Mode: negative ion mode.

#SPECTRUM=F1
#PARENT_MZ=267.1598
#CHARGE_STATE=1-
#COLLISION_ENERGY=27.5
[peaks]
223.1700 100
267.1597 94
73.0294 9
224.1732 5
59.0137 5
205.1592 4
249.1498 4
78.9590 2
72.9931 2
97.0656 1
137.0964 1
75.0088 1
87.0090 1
Likely formula C15H24O4 ([M-H]-, ion C15H23O4-).
Assigned peaks: 59.0137 C2H3O2-; 73.0294 C3H5O2-; 223.1700 C14H23O2-; 267.1597 C15H23O4- (precursor)

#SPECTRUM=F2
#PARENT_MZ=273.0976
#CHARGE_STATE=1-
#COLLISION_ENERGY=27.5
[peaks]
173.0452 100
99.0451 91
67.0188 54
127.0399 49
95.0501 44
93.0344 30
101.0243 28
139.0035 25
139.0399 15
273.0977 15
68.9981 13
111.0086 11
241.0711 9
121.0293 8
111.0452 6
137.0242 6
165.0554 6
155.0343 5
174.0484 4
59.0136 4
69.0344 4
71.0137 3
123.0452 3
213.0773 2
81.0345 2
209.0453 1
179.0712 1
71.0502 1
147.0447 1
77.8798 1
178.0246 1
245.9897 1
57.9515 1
Likely formula C12H18O7 ([M-H]-, ion C12H17O7-). Class: Prenol lipids.
Assigned peaks: 67.0188 C4H3O-; 68.9981 C3HO2-; 93.0344 C6H5O-; 95.0501 C6H7O-; 99.0451 C5H7O2-; 101.0243 C4H5O3-; 111.0086 C5H3O3-; 111.0452 C6H7O2-; 121.0293 C7H5O2-; 127.0399 C6H7O3-; 137.0242 C7H5O3-; 139.0399 C7H7O3-; 165.0554 C9H9O3-; 173.0452 C7H9O5-; 273.0977 C12H17O7- (precursor)

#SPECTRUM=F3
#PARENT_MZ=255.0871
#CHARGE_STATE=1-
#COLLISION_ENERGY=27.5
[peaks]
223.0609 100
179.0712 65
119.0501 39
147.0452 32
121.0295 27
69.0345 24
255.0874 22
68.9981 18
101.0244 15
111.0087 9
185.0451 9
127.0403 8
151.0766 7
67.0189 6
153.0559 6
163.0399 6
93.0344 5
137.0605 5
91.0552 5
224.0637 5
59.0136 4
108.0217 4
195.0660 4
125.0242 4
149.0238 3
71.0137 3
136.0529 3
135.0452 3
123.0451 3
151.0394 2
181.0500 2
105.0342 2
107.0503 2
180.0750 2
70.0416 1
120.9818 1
Composition C12H15O6-; not identified further.
Assigned peaks: 59.0136 C2H3O2-; 67.0189 C4H3O-; 68.9981 C3HO2-; 69.0345 C4H5O-; 91.0552 C7H7-; 93.0344 C6H5O-; 101.0244 C4H5O3-; 111.0087 C5H3O3-; 119.0501 C8H7O-; 121.0295 C7H5O2-; 127.0403 C6H7O3-; 137.0605 C8H9O2-; 147.0452 C9H7O2-; 151.0766 C9H11O2-; 153.0559 C8H9O3-; 163.0399 C9H7O3-; 179.0712 C10H11O3-; 185.0451 C8H9O5-; 223.0609 C11H11O5-; 255.0874 C12H15O6- (precursor)

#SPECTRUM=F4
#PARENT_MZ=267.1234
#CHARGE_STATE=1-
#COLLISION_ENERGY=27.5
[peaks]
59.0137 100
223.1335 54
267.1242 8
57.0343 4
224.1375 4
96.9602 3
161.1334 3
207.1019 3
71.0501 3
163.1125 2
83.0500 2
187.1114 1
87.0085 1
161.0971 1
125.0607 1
Likely formula C14H20O5 ([M-H]-, ion C14H19O5-).
Assigned peaks: 57.0343 C3H5O-; 59.0137 C2H3O2-; 267.1242 C14H19O5- (precursor)

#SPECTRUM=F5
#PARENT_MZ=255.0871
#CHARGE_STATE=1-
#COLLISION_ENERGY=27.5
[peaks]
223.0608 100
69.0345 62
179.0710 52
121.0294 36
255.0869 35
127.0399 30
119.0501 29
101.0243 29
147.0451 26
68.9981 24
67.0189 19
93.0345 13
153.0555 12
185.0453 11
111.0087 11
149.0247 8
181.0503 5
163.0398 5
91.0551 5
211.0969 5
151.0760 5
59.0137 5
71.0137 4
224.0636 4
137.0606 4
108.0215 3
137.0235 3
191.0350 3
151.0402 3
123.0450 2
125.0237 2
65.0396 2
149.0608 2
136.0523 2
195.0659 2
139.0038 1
Composition C12H15O6-; not identified further.
Assigned peaks: 59.0137 C2H3O2-; 67.0189 C4H3O-; 68.9981 C3HO2-; 69.0345 C4H5O-; 71.0137 C3H3O2-; 91.0551 C7H7-; 93.0345 C6H5O-; 101.0243 C4H5O3-; 111.0087 C5H3O3-; 119.0501 C8H7O-; 121.0294 C7H5O2-; 127.0399 C6H7O3-; 147.0451 C9H7O2-; 149.0247 C8H5O3-; 151.0760 C9H11O2-; 153.0555 C8H9O3-; 163.0398 C9H7O3-; 179.0710 C10H11O3-; 181.0503 C9H9O4-; 185.0453 C8H9O5-; 223.0608 C11H11O5-; 255.0869 C12H15O6- (precursor)

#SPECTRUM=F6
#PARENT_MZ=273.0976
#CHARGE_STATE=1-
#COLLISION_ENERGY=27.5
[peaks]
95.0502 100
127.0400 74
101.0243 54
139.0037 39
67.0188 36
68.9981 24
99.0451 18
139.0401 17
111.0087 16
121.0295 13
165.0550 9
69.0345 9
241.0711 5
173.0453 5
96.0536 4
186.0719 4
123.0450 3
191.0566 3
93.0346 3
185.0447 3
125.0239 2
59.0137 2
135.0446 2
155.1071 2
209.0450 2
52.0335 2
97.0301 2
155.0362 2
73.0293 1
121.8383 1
Likely formula C12H18O7 ([M-H]-, ion C12H17O7-). Class: Prenol lipids.
Assigned peaks: 67.0188 C4H3O-; 68.9981 C3HO2-; 69.0345 C4H5O-; 95.0502 C6H7O-; 99.0451 C5H7O2-; 101.0243 C4H5O3-; 111.0087 C5H3O3-; 121.0295 C7H5O2-; 127.0400 C6H7O3-; 139.0401 C7H7O3-; 173.0453 C7H9O5-

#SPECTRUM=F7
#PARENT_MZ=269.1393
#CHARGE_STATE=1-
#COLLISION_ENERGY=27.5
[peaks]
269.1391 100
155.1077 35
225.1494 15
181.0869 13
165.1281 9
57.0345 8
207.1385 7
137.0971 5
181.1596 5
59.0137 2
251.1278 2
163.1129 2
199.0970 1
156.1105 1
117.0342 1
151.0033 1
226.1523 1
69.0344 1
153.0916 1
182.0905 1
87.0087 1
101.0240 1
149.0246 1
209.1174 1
Composition C14H21O5-; not identified further.
Assigned peaks: 57.0345 C3H5O-; 59.0137 C2H3O2-; 137.0971 C9H13O-; 155.1077 C9H15O2-; 163.1129 C11H15O-; 165.1281 C11H17O-; 181.0869 C10H13O3-; 181.1596 C12H21O-; 225.1494 C13H21O3-; 269.1391 C14H21O5- (precursor)

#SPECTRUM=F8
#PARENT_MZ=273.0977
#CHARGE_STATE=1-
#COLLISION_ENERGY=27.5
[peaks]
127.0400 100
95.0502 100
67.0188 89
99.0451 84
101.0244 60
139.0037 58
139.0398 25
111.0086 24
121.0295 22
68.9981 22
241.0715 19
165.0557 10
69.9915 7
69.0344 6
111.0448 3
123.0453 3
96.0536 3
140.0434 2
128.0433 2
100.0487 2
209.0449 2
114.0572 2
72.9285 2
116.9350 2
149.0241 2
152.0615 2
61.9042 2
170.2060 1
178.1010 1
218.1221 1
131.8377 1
Likely formula C12H18O7 ([M-H]-, ion C12H17O7-). Class: Prenol lipids.
Assigned peaks: 67.0188 C4H3O-; 68.9981 C3HO2-; 69.0344 C4H5O-; 95.0502 C6H7O-; 99.0451 C5H7O2-; 101.0244 C4H5O3-; 111.0086 C5H3O3-; 121.0295 C7H5O2-; 127.0400 C6H7O3-; 139.0398 C7H7O3-; 165.0557 C9H9O3-; 241.0715 C11H13O6-

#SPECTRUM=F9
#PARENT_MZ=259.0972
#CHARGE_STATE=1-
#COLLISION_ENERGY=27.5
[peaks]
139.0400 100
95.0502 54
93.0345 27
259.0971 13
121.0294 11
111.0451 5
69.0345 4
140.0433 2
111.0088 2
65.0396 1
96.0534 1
Likely formula C15H16O4 ([M-H]-, ion C15H15O4-).
Candidates for C15H16O4 [M-H]-, with the chance of each: O=C(CC1CC=CC1=O)OCCc1ccc(O)cc1 (27%); none of these (73%)
Assigned peaks: 69.0345 C4H5O-; 93.0345 C6H5O-; 95.0502 C6H7O-; 111.0451 C6H7O2-; 121.0294 C7H5O2-; 139.0400 C7H7O3-; 259.0971 C15H15O4- (precursor)

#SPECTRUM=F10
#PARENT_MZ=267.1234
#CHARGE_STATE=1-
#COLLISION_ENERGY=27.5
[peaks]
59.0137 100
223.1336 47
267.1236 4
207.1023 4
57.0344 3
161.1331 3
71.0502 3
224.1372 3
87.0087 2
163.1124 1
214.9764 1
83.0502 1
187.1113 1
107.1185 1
Likely formula C14H20O5 ([M-H]-, ion C14H19O5-).
Assigned peaks: 59.0137 C2H3O2-; 223.1336 C13H19O3-; 267.1236 C14H19O5- (precursor)

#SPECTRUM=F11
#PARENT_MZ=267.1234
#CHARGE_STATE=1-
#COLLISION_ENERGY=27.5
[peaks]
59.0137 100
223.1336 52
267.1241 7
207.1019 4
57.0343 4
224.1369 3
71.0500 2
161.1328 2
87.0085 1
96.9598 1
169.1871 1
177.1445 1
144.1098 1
Likely formula C14H20O5 ([M-H]-, ion C14H19O5-).
Assigned peaks: 59.0137 C2H3O2-; 223.1336 C13H19O3-; 267.1241 C14H19O5- (precursor)

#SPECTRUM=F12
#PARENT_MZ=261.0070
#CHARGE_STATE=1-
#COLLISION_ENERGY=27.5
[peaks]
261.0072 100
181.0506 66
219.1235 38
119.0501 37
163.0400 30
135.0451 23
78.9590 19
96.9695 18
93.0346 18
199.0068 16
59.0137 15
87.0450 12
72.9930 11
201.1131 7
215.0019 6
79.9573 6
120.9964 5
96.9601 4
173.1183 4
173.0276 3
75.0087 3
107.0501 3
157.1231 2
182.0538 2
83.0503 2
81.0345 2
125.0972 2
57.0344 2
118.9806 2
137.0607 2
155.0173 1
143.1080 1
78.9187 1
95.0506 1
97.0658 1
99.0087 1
Composition C9H9O7S-; not identified further.
Assigned peaks: 59.0137 C2H3O2-; 72.9930 C2HO3-; 75.0087 C2H3O3-; 93.0346 C6H5O-; 96.9601 HO4S-; 107.0501 C7H7O-; 119.0501 C8H7O-; 120.9964 C3H5O3S-; 135.0451 C8H7O2-; 163.0400 C9H7O3-; 173.0276 C7H9O3S-; 181.0506 C9H9O4-; 199.0068 C8H7O4S-; 215.0019 C8H7O5S-; 261.0072 C9H9O7S- (precursor)

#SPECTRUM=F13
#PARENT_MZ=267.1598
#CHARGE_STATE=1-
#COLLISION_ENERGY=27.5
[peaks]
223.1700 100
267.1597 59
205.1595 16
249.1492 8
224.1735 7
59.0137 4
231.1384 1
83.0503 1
Likely formula C15H24O4 ([M-H]-, ion C15H23O4-).
Assigned peaks: 205.1595 C14H21O-; 223.1700 C14H23O2-; 267.1597 C15H23O4- (precursor)

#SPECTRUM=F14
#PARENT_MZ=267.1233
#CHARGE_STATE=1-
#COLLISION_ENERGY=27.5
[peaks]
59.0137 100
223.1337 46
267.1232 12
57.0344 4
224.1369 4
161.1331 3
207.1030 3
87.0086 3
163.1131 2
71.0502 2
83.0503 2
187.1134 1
Likely formula C14H20O5 ([M-H]-, ion C14H19O5-).
Assigned peaks: 57.0344 C3H5O-; 59.0137 C2H3O2-; 223.1337 C13H19O3-; 267.1232 C14H19O5- (precursor)

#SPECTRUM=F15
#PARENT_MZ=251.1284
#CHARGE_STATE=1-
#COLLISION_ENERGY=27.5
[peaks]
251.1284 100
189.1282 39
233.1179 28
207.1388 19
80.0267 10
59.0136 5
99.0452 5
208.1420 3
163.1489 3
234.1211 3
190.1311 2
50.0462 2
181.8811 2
Composition C14H19O4-; not identified further.
Assigned peaks: 59.0136 C2H3O2-; 80.0267 C5H4O-•; 99.0452 C5H7O2-; 163.1489 C12H19-; 189.1282 C13H17O-; 207.1388 C13H19O2-; 233.1179 C14H17O3-; 251.1284 C14H19O4- (precursor)

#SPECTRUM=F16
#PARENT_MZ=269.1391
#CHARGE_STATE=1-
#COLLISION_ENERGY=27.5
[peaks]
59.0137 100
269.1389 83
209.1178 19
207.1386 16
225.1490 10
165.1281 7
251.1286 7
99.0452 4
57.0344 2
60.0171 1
Composition C14H21O5-; not identified further.
Assigned peaks: 59.0137 C2H3O2-; 165.1281 C11H17O-; 251.1286 C14H19O4-; 269.1389 C14H21O5- (precursor)

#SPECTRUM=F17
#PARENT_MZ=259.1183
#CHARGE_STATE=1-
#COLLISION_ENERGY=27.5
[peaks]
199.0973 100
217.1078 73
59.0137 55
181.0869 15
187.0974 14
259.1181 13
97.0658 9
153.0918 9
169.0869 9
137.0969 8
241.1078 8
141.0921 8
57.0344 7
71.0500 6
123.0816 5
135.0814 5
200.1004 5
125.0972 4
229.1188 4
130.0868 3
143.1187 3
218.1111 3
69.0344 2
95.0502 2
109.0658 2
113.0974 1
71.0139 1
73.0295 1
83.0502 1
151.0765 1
Composition C12H19O6-; not identified further.
Assigned peaks: 57.0344 C3H5O-; 59.0137 C2H3O2-; 71.0500 C4H7O-; 97.0658 C6H9O-; 123.0816 C8H11O-; 135.0814 C9H11O-; 137.0969 C9H13O-; 141.0921 C8H13O2-; 153.0918 C9H13O2-; 169.0869 C9H13O3-; 181.0869 C10H13O3-; 187.0974 C9H15O4-; 199.0973 C10H15O4-; 217.1078 C10H17O5-; 241.1078 C12H17O5-; 259.1181 C12H19O6- (precursor)

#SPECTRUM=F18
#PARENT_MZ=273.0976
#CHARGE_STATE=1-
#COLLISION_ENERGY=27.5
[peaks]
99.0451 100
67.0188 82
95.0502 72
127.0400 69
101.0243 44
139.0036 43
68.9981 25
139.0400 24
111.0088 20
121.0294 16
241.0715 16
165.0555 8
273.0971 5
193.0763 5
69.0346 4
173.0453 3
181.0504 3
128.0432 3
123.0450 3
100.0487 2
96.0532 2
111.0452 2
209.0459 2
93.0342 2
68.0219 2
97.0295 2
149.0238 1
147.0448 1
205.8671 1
Likely formula C12H18O7 ([M-H]-, ion C12H17O7-). Class: Prenol lipids.
Assigned peaks: 67.0188 C4H3O-; 68.9981 C3HO2-; 69.0346 C4H5O-; 95.0502 C6H7O-; 99.0451 C5H7O2-; 101.0243 C4H5O3-; 111.0088 C5H3O3-; 121.0294 C7H5O2-; 127.0400 C6H7O3-; 139.0400 C7H7O3-; 165.0555 C9H9O3-; 241.0715 C11H13O6-; 273.0971 C12H17O7- (precursor)

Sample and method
Source given for the study: Osmanthus fragrans
MS platform: Q Exactive
Study: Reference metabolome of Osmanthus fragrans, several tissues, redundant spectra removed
